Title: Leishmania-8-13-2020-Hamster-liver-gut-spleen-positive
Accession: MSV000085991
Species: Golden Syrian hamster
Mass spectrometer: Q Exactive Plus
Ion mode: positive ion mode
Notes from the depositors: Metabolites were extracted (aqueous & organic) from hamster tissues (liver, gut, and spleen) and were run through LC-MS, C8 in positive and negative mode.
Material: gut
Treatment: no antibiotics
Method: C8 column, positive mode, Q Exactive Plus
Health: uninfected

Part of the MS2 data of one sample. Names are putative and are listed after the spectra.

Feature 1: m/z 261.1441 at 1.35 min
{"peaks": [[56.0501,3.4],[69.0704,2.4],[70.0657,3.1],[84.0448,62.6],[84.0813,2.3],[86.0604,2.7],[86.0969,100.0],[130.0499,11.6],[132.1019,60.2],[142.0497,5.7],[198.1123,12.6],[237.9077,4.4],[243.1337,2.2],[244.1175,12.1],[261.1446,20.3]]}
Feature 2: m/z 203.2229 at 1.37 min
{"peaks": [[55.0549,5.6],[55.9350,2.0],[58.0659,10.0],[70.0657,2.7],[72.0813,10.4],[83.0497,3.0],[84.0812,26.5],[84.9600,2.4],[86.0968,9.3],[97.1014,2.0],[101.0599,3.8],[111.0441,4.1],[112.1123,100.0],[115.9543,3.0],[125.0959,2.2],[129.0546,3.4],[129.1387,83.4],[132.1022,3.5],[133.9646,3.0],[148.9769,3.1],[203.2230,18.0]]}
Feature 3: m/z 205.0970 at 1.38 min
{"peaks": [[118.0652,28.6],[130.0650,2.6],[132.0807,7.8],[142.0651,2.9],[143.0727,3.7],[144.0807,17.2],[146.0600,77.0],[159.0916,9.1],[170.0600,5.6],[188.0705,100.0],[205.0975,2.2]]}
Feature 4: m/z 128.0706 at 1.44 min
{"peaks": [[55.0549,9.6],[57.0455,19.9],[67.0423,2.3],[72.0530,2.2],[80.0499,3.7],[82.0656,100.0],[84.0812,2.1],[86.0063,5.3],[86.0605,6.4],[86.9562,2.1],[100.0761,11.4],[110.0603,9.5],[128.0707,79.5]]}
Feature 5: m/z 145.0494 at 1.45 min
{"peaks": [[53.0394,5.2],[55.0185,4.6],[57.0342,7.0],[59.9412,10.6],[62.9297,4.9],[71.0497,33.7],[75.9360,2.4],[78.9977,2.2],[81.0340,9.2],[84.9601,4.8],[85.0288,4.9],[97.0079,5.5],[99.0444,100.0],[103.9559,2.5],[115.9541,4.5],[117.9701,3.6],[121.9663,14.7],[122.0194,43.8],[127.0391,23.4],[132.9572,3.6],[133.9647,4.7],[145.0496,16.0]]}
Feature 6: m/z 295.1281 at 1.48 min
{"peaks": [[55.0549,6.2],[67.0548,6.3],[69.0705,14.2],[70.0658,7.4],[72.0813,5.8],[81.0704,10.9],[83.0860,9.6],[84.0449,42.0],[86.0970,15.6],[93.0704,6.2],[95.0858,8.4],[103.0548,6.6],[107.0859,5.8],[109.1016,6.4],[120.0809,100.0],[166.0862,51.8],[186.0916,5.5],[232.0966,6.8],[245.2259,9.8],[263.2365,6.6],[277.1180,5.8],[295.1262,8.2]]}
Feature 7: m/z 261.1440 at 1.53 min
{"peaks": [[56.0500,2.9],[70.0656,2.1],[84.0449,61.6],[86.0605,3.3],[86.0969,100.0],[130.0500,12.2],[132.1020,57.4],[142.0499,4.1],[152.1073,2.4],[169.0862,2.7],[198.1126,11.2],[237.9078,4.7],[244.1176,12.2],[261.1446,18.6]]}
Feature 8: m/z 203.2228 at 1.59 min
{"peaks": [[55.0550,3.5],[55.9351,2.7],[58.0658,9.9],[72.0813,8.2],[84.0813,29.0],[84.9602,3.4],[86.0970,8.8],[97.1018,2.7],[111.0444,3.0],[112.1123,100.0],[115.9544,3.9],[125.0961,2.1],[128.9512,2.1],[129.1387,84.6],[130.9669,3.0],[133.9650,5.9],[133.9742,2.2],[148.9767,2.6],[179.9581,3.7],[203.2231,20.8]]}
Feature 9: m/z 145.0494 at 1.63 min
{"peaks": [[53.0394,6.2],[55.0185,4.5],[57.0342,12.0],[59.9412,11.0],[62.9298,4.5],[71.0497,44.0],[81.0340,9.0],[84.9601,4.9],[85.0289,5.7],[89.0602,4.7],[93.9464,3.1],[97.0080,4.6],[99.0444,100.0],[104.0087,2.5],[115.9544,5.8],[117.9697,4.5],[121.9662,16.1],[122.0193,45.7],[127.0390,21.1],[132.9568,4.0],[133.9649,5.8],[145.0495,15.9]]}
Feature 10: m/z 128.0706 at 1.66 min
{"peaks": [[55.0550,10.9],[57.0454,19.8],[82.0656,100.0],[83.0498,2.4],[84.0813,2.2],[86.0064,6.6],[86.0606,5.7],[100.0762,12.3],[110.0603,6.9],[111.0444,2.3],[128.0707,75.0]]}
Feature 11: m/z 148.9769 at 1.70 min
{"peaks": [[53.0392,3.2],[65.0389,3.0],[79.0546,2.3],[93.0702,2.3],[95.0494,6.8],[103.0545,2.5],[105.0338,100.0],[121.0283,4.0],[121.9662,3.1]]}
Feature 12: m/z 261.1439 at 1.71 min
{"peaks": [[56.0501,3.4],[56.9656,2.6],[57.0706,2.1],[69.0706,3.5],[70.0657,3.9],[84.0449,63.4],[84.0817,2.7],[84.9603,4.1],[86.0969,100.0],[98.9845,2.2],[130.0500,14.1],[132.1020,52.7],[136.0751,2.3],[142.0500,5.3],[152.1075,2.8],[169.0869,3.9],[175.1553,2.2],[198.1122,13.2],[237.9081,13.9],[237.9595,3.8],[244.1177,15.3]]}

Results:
1 (261.1441): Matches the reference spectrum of gamma-Glutamylleucine. Formula C11H20N2O5, ion [M+H]+, structure CC(C)CC(N=C(O)CCC(N)C(=O)O)C(=O)O. Stereochemistry is not determined. Class: Organic acids and derivatives / Carboxylic acids and derivatives.
Peak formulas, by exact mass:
- m/z 56.0501 C3H6N+
- m/z 84.0448 C4H6NO+
- m/z 86.0604 C4H8NO+
- m/z 86.0969 C5H12N+
- m/z 130.0499 C5H8NO3+
- m/z 132.1019 C6H14NO2+
- m/z 142.0497 C6H8NO3+
- m/z 198.1123 C10H16NO3+
- m/z 243.1337 C11H19N2O4+
- m/z 244.1175 C11H18NO5+
- m/z 261.1446 precursor
2 (203.2229): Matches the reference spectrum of Spermine. Formula C10H26N4, ion [M+H]+, structure NCCCNCCCCNCCCN. (Organic nitrogen compounds / Organonitrogen compounds).
Peak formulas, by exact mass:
- m/z 58.0659 C3H8N+
- m/z 70.0657 C4H8N+
- m/z 72.0813 C4H10N+
- m/z 84.0812 C5H10N+
- m/z 129.1387 C7H17N2+
- m/z 203.2230 precursor
3 (205.0970): C11H12N2O2, seen as [M+H]+. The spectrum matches Tryptophan, C(=O)(O)C(N)Cc1c[nH]c2ccccc12 (MSI level 2). Alternative with the same formula: O=C(O)CNCc1c[nH]c2ccccc12. Compound class: Organoheterocyclic compounds / Indoles and derivatives.
Peak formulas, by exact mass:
- m/z 118.0652 C8H8N+
- m/z 130.0650 C9H8N+
- m/z 132.0807 C9H10N+
- m/z 142.0651 C10H8N+
- m/z 144.0807 C10H10N+
- m/z 146.0600 C9H8NO+
- m/z 159.0916 C10H11N2+
- m/z 170.0600 C11H8NO+
- m/z 188.0705 C11H10NO2+
- m/z 205.0975 precursor
4 (128.0706): Composition C6H10NO2+; not identified further.
Peak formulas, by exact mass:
- m/z 55.0549 C4H7+
- m/z 82.0656 C5H8N+
- m/z 86.0605 C4H8NO+
- m/z 100.0761 C5H10NO+
- m/z 110.0603 C6H8NO+
- m/z 128.0707 precursor
5 (145.0494): Composition C6H9O4+; not identified further.
Peak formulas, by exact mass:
- m/z 53.0394 C4H5+
- m/z 55.0185 C3H3O+
- m/z 57.0342 C3H5O+
- m/z 71.0497 C4H7O+
- m/z 81.0340 C5H5O+
- m/z 85.0288 C4H5O2+
- m/z 99.0444 C5H7O2+
- m/z 127.0391 C6H7O3+
- m/z 145.0496 precursor
6 (295.1281): C14H18N2O5, [M+H]+: Glutamylphenylalanine or an isomer (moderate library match). c1(CC(NC(=O)CCC(N)C(=O)O)C(=O)O)ccccc1. Class: Organic acids and derivatives / Carboxylic acids and derivatives.
Peak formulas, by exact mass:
- m/z 84.0449 C4H6NO+
- m/z 93.0704 C7H9+
- m/z 103.0548 C8H7+
- m/z 120.0809 C8H10N+
- m/z 166.0862 C9H12NO2+
- m/z 186.0916 C12H12NO+
- m/z 232.0966 C13H14NO3+
- m/z 277.1180 C14H17N2O4+
- m/z 295.1262 precursor
7 (261.1440): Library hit: gamma-Glutamylleucine; C11H20N2O5; [M+H]+; CC(C)CC(N=C(O)CCC(N)C(=O)O)C(=O)O. Isomers are not excluded. Compound class: Organic acids and derivatives / Carboxylic acids and derivatives.
Peak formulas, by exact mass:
- m/z 56.0500 C3H6N+
- m/z 84.0449 C4H6NO+
- m/z 86.0605 C4H8NO+
- m/z 86.0969 C5H12N+
- m/z 130.0500 C5H8NO3+
- m/z 132.1020 C6H14NO2+
- m/z 142.0499 C6H8NO3+
- m/z 152.1073 C9H14NO+
- m/z 169.0862 C9H13O3+
- m/z 198.1126 C10H16NO3+
- m/z 244.1176 C11H18NO5+
- m/z 261.1446 precursor
8 (203.2228): [M+H]+ of Spermine (C10H26N4); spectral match. NCCCNCCCCNCCCN. Compound class: Organic nitrogen compounds / Organonitrogen compounds.
Peak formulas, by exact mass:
- m/z 58.0658 C3H8N+
- m/z 72.0813 C4H10N+
- m/z 84.0813 C5H10N+
- m/z 129.1387 C7H17N2+
- m/z 203.2231 precursor
9 (145.0494): Composition C6H9O4+; not identified further.
Peak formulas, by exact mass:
- m/z 53.0394 C4H5+
- m/z 55.0185 C3H3O+
- m/z 57.0342 C3H5O+
- m/z 71.0497 C4H7O+
- m/z 81.0340 C5H5O+
- m/z 85.0289 C4H5O2+
- m/z 89.0602 C4H9O2+
- m/z 99.0444 C5H7O2+
- m/z 127.0390 C6H7O3+
- m/z 145.0495 precursor
10 (128.0706): Composition C6H10NO2+; not identified further.
Peak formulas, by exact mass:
- m/z 55.0550 C4H7+
- m/z 82.0656 C5H8N+
- m/z 86.0606 C4H8NO+
- m/z 100.0762 C5H10NO+
- m/z 110.0603 C6H8NO+
- m/z 128.0707 precursor
11 (148.9769): Unassigned.
12 (261.1439): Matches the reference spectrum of gamma-Glutamylleucine. Formula C11H20N2O5, ion [M+H]+, structure CC(C)CC(N=C(O)CCC(N)C(=O)O)C(=O)O. Regioisomers cannot be ruled out by MS2. Class: Organic acids and derivatives / Carboxylic acids and derivatives.
Peak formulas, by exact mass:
- m/z 56.0501 C3H6N+
- m/z 84.0449 C4H6NO+
- m/z 86.0969 C5H12N+
- m/z 130.0500 C5H8NO3+
- m/z 132.1020 C6H14NO2+
- m/z 142.0500 C6H8NO3+
- m/z 152.1075 C9H14NO+
- m/z 169.0869 C9H13O3+
- m/z 198.1122 C10H16NO3+
- m/z 244.1177 C11H18NO5+
